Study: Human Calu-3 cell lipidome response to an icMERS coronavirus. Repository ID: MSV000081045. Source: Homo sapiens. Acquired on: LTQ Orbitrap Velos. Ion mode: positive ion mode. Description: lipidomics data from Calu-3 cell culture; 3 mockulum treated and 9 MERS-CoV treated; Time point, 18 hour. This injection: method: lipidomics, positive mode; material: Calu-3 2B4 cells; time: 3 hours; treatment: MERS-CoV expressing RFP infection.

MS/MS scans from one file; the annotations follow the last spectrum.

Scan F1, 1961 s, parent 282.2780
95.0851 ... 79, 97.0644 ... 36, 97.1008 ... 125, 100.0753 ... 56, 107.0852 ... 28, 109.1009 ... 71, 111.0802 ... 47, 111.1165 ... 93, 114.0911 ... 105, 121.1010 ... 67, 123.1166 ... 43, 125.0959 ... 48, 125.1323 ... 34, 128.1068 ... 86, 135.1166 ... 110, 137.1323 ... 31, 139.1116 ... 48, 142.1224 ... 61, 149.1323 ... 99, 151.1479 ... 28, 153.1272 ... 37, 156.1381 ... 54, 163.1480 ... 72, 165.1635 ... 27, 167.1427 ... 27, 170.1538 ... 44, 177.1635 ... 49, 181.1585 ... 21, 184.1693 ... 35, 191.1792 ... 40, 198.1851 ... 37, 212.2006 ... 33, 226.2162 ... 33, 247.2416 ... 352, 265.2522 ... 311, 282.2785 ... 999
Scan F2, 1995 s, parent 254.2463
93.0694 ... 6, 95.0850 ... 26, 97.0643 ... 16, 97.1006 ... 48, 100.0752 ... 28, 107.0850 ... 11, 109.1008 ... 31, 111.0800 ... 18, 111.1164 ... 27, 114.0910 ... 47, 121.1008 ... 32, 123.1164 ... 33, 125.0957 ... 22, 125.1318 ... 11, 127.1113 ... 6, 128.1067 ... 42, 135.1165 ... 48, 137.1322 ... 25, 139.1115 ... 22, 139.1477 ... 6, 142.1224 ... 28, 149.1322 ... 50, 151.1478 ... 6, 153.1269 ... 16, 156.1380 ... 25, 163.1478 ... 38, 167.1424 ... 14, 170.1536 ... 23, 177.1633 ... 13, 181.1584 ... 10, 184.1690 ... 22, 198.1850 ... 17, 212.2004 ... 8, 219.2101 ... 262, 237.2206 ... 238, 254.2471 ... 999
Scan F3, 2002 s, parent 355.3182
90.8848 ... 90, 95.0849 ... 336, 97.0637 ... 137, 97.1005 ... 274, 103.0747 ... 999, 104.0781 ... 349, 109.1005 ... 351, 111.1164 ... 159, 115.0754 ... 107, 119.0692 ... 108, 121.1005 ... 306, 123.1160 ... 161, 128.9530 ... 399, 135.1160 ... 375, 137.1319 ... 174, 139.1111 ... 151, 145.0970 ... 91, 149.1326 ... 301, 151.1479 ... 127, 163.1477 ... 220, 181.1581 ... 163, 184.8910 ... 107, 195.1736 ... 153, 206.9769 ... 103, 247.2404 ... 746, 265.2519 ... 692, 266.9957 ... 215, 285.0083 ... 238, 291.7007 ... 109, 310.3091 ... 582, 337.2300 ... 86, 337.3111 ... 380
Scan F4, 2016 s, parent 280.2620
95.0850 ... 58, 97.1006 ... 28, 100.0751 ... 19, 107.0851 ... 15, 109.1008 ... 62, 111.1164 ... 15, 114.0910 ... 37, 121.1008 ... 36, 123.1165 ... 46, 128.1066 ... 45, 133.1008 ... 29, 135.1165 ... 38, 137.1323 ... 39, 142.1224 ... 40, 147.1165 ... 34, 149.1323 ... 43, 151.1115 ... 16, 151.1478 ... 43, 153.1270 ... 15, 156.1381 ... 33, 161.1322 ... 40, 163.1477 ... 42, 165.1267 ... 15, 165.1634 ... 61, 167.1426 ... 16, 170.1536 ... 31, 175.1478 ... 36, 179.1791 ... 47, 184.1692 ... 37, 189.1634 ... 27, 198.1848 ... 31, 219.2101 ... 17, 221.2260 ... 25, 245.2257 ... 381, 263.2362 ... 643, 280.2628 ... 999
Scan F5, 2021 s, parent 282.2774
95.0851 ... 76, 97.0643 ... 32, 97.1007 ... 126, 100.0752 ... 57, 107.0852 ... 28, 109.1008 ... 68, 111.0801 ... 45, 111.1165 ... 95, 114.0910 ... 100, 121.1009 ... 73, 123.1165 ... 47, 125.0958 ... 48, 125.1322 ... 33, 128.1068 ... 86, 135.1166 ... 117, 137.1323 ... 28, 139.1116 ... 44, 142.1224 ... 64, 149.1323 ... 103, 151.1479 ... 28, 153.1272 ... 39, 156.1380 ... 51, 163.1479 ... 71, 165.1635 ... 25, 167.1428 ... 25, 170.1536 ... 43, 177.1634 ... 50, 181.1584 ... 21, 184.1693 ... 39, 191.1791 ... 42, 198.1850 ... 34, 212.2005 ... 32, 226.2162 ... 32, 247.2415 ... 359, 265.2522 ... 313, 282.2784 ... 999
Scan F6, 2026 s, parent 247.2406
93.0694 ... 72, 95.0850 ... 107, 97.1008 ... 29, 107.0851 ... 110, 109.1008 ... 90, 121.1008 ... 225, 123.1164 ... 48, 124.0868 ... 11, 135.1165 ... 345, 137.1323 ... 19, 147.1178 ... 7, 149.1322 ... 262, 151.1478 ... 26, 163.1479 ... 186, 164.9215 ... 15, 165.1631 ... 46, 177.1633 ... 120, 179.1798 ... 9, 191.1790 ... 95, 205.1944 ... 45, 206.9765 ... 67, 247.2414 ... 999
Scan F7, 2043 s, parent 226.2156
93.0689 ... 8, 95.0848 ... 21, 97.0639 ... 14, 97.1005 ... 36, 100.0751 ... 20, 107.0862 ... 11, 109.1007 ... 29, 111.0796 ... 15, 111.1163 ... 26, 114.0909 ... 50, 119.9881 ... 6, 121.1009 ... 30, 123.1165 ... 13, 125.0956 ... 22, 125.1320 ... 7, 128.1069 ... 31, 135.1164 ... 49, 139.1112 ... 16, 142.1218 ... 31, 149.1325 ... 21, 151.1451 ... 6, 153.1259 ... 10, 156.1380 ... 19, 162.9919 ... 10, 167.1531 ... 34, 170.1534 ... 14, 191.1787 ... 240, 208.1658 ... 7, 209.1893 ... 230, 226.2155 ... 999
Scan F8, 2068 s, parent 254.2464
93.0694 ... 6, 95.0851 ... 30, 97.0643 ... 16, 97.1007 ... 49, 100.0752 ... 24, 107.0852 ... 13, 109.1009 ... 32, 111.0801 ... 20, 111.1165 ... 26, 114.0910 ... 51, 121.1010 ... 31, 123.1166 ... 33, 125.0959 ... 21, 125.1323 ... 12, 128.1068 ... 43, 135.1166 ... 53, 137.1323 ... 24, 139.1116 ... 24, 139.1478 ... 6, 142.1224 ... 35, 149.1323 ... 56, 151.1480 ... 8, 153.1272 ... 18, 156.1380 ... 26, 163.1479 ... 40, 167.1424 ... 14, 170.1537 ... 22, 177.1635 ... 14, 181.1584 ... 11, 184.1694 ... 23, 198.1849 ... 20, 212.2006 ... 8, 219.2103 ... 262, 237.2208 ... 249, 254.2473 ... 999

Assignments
F1 (282.2780): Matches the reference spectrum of FA 18:1 amide: C18H35NO, ion [M+H]+. (fatty acid amide).
Peaks: 95.0851 C7H11+; 97.0644 C6H9O+; 97.1008 C7H13+; 100.0753 C5H10NO+; 107.0852 C8H11+; 109.1009 C8H13+; 111.0802 C7H11O+; 111.1165 C8H15+; 114.0911 C6H12NO+; 121.1010 C9H13+; 123.1166 C9H15+; 125.0959 C8H13O+; 125.1323 C9H17+; 128.1068 C7H14NO+; 135.1166 C10H15+; 137.1323 C10H17+; 139.1116 C9H15O+; 142.1224 C8H16NO+; 149.1323 C11H17+; 151.1479 C11H19+; 153.1272 C10H17O+; 156.1381 C9H18NO+; 165.1635 C12H21+; 167.1427 C11H19O+; 170.1538 C10H20NO+; 181.1585 C12H21O+; 184.1693 C11H22NO+ loss of C7H14; 198.1851 C12H24NO+ loss of C6H12; 212.2006 C13H26NO+ loss of C5H10; 226.2162 C14H28NO+ loss of C4H8; 247.2416 C18H31+ loss of H2O + NH3; 265.2522 C18H33O+ loss of NH3; 282.2785 C18H36NO+ precursor
F2 (254.2463): Likely formula C16H31NO ([M+H]+, ion C16H32NO+).
Peaks: 95.0850 C7H11+; 97.0643 C6H9O+; 97.1006 C7H13+; 100.0752 C5H10NO+; 107.0850 C8H11+; 109.1008 C8H13+; 111.0800 C7H11O+; 111.1164 C8H15+; 114.0910 C6H12NO+; 121.1008 C9H13+; 123.1164 C9H15+; 125.0957 C8H13O+; 125.1318 C9H17+; 128.1067 C7H14NO+; 135.1165 C10H15+; 137.1322 C10H17+; 139.1115 C9H15O+; 142.1224 C8H16NO+; 153.1269 C10H17O+; 156.1380 C9H18NO+ loss of C7H14; 167.1424 C11H19O+ loss of C5H13N; 170.1536 C10H20NO+ loss of C6H12; 177.1633 C13H21+ loss of C3H11NO; 184.1690 C11H22NO+ loss of C5H10; 198.1850 C12H24NO+ loss of C4H8; 219.2101 C16H27+ loss of H2O + NH3; 237.2206 C16H29O+ loss of NH3; 254.2471 C16H32NO+ precursor
F3 (355.3182): Ion formula C22H43O3+; adduct and structure open. Likely class: Fatty Acyls.
Peaks: 95.0849 C7H11+; 97.0637 C6H9O+; 97.1005 C7H13+; 103.0747 C5H11O2+; 109.1005 C8H13+; 111.1164 C8H15+; 115.0754 C6H11O2+; 119.0692 C5H11O3+; 121.1005 C9H13+; 123.1160 C9H15+; 135.1160 C10H15+; 137.1319 C10H17+; 139.1111 C9H15O+; 149.1326 C11H17+; 151.1479 C11H19+; 163.1477 C12H19+; 181.1581 C12H21O+; 195.1736 C13H23O+; 265.2519 C18H33O+ loss of C4H10O2
F4 (280.2620): Ion formula C18H34NO+; adduct and structure open.
Peaks: 95.0850 C7H11+; 97.1006 C7H13+; 109.1008 C8H13+; 114.0910 C6H12NO+; 121.1008 C9H13+; 123.1165 C9H15+; 128.1066 C7H14NO+; 133.1008 C10H13+; 135.1165 C10H15+; 137.1323 C10H17+; 142.1224 C8H16NO+; 147.1165 C11H15+; 149.1323 C11H17+; 151.1478 C11H19+; 156.1381 C9H18NO+; 163.1477 C12H19+; 165.1634 C12H21+; 170.1536 C10H20NO+; 179.1791 C13H23+; 184.1692 C11H22NO+ loss of C7H12; 198.1848 C12H24NO+ loss of C6H10; 245.2257 C18H29+ loss of H2O + NH3; 263.2362 C18H31O+ loss of NH3; 280.2628 C18H34NO+ precursor
F5 (282.2774): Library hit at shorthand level: FA 18:1 amide | C18H35NO | [M+H]+. Belongs to fatty acid amide.
Peaks: 95.0851 C7H11+; 97.0643 C6H9O+; 97.1007 C7H13+; 100.0752 C5H10NO+; 107.0852 C8H11+; 109.1008 C8H13+; 111.0801 C7H11O+; 111.1165 C8H15+; 114.0910 C6H12NO+; 121.1009 C9H13+; 123.1165 C9H15+; 125.0958 C8H13O+; 125.1322 C9H17+; 128.1068 C7H14NO+; 135.1166 C10H15+; 137.1323 C10H17+; 139.1116 C9H15O+; 142.1224 C8H16NO+; 149.1323 C11H17+; 151.1479 C11H19+; 153.1272 C10H17O+; 156.1380 C9H18NO+; 165.1635 C12H21+; 167.1428 C11H19O+; 170.1536 C10H20NO+; 181.1584 C12H21O+; 184.1693 C11H22NO+ loss of C7H14; 198.1850 C12H24NO+ loss of C6H12; 212.2005 C13H26NO+ loss of C5H10; 226.2162 C14H28NO+ loss of C4H8; 247.2415 C18H31+ loss of H2O + NH3; 265.2522 C18H33O+ loss of NH3; 282.2784 C18H36NO+ precursor
F6 (247.2406): Ion formula C18H31+; adduct and structure open.
Peaks: 93.0694 C7H9+; 95.0850 C7H11+; 97.1008 C7H13+; 107.0851 C8H11+; 109.1008 C8H13+; 121.1008 C9H13+; 123.1164 C9H15+; 135.1165 C10H15+; 137.1323 C10H17+; 149.1322 C11H17+ loss of C7H14; 151.1478 C11H19+ loss of C7H12; 163.1479 C12H19+ loss of C6H12; 165.1631 C12H21+ loss of C6H10; 177.1633 C13H21+ loss of C5H10; 191.1790 C14H23+ loss of C4H8; 205.1944 C15H25+ loss of C3H6; 247.2414 C18H31+ precursor
F7 (226.2156): Ion formula C14H28NO+; adduct and structure open. Likely class: Fatty Acyls.
Peaks: 95.0848 C7H11+; 97.0639 C6H9O+; 97.1005 C7H13+; 100.0751 C5H10NO+; 107.0862 C8H11+; 109.1007 C8H13+; 111.0796 C7H11O+; 111.1163 C8H15+; 114.0909 C6H12NO+; 121.1009 C9H13+; 123.1165 C9H15+; 125.0956 C8H13O+; 128.1069 C7H14NO+ loss of C7H14; 139.1112 C9H15O+ loss of C5H13N; 142.1218 C8H16NO+ loss of C6H12; 149.1325 C11H17+ loss of C3H11NO; 156.1380 C9H18NO+ loss of C5H10; 170.1534 C10H20NO+ loss of C4H8; 191.1787 C14H23+ loss of H2O + NH3; 209.1893 C14H25O+ loss of NH3; 226.2155 C14H28NO+ precursor
F8 (254.2464): Likely formula C16H31NO ([M+H]+, ion C16H32NO+). Likely class: Fatty Acyls.
Peaks: 95.0851 C7H11+; 97.0643 C6H9O+; 97.1007 C7H13+; 100.0752 C5H10NO+; 107.0852 C8H11+; 109.1009 C8H13+; 111.0801 C7H11O+; 111.1165 C8H15+; 114.0910 C6H12NO+; 121.1010 C9H13+; 123.1166 C9H15+; 125.0959 C8H13O+; 125.1323 C9H17+; 128.1068 C7H14NO+; 135.1166 C10H15+; 137.1323 C10H17+; 139.1116 C9H15O+; 142.1224 C8H16NO+; 153.1272 C10H17O+; 156.1380 C9H18NO+ loss of C7H14; 167.1424 C11H19O+ loss of C5H13N; 170.1537 C10H20NO+ loss of C6H12; 177.1635 C13H21+ loss of C3H11NO; 181.1584 C12H21O+ loss of C4H11N; 184.1694 C11H22NO+ loss of C5H10; 198.1849 C12H24NO+ loss of C4H8; 219.2103 C16H27+ loss of H2O + NH3; 237.2208 C16H29O+ loss of NH3; 254.2473 C16H32NO+ precursor
